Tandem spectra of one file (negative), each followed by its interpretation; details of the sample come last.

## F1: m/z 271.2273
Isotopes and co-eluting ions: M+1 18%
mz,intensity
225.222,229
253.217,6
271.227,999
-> Ion formula C16H31O3-; adduct and structure open. Class: Fatty Acyls. tR 6.5 min. Collision energy 30.
Fragment ions: 225.222 C15H29O- (CH2O2 lost); 271.227 precursor

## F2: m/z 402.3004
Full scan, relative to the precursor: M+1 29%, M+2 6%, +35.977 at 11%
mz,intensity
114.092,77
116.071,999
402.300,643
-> Likely formula C25H41NO3 ([M-H]-, ion C25H40NO3-). tR 6.5 min. Collision energy 30.
Fragment ions: 114.092 C6H12NO-; 116.071 C5H10NO2-; 402.300 precursor

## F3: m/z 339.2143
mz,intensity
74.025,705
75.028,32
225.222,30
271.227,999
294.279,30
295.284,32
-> Ion formula C17H32NaO5-; adduct and structure open. This ion alone may not settle the call. tR 6.5 min. Collision energy 30.
Fragment ions: 271.227 C16H31O3- (CHNaO2 lost)

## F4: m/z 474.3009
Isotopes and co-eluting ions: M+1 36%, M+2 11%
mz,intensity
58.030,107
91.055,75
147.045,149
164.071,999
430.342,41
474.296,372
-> Ion formula C31H40NO3-; adduct and structure open. Class: Carboxylic acids and derivatives. tR 6.5 min. Collision energy 30.
Fragment ions: 58.030 C2H4NO-; 91.055 C7H7-; 147.045 C9H7O2-; 164.071 C9H10NO2-; 474.296 precursor

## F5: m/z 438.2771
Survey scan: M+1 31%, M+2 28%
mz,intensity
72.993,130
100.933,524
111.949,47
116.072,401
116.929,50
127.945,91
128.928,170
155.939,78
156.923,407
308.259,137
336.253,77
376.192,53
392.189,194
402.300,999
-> Likely formula C25H41NO3 ([M+Cl]-, ion C25H41ClNO3-). This ion alone may not settle the call. tR 6.5 min. Collision energy 30.
Fragment ions: 72.993 C2HO3-; 116.072 C5H10NO2-; 308.259 C19H34NO2-; 336.253 C20H34NO3-; 402.300 C25H40NO3- (HCl lost)

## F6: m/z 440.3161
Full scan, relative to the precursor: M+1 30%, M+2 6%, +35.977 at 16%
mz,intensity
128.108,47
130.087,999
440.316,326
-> Likely formula C28H43NO3 ([M-H]-, ion C28H42NO3-). tR 6.5 min. Collision energy 30.
Fragment ions: 128.108 C7H14NO-; 130.087 C6H12NO2-; 440.316 precursor

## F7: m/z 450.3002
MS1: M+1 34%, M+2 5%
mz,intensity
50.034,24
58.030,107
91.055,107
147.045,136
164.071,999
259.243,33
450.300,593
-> Ion formula C29H40NO3-; adduct and structure open. tR 6.6 min. Collision energy 30.
Fragment ions: 58.030 C2H4NO-; 91.055 C7H7-; 147.045 C9H7O2-; 164.071 C9H10NO2-; 450.300 precursor

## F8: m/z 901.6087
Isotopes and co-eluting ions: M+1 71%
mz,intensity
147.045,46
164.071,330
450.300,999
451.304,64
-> Ion formula C58H81N2O6-; adduct and structure open. Class: Carboxylic acids and derivatives. This ion alone may not settle the call. tR 6.6 min. Collision energy 30.
Fragment ions: 147.045 C9H7O2-; 164.071 C9H10NO2-; 450.300 C29H40NO3-

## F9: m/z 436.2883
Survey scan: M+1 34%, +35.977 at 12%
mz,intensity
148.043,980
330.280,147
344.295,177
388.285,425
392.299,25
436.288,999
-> Likely formula C25H43NO3S ([M-H]-, ion C25H42NO3S-). Class: Carboxylic acids and derivatives. tR 6.6 min. Collision energy 30.
Fragment ions: 148.043 C5H10NO2S-; 330.280 C22H36NO-; 344.295 C23H38NO- (C2H4O2S lost); 388.285 C24H38NO3- (CH4S lost); 436.288 precursor

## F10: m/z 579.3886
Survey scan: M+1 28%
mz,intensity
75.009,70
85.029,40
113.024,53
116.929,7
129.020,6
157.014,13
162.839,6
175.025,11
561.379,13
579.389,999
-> Likely formula C33H56O8 ([M-H]-, ion C33H55O8-). Class: Steroids and steroid derivatives. tR 6.6 min. Collision energy 30.
Fragment ions: 75.009 C2H3O3-; 85.029 C4H5O2-; 113.024 C5H5O3-; 129.020 C5H5O4-; 157.014 C6H5O5-; 175.025 C6H7O6-; 561.379 C33H53O7- (H2O lost); 579.389 precursor

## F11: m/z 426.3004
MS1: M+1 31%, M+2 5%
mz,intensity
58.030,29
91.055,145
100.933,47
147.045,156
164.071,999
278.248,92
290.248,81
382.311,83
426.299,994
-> Ion formula C27H40NO3-; adduct and structure open. Class: Carboxylic acids and derivatives. tR 6.6 min. Collision energy 30.
Fragment ions: 91.055 C7H7-; 147.045 C9H7O2-; 164.071 C9H10NO2-; 278.248 C18H32NO-; 290.248 C19H32NO-; 382.311 C26H40NO- (CO2 lost); 426.299 precursor

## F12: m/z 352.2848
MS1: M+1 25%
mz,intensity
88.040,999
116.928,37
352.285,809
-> Likely formula C21H39NO3 ([M-H]-, ion C21H38NO3-). Class: Carboxylic acids and derivatives. tR 6.6 min. Collision energy 30.
Fragment ions: 88.040 C3H6NO2-; 352.285 precursor

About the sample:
Organism or sample type: Mus musculus
Mass spectrometer: Thermo Orbitrap Exploris 120
Strain: C57BL/6J
Extract: 80% methanol-water
Treatment: saline control (gavage)
Material: ileal contents
Time: 8 weeks
Dose: 0 mg/kg
Project: High fluoride exposure disrupts the intestinal microbiota and induces intestinal barrier damage
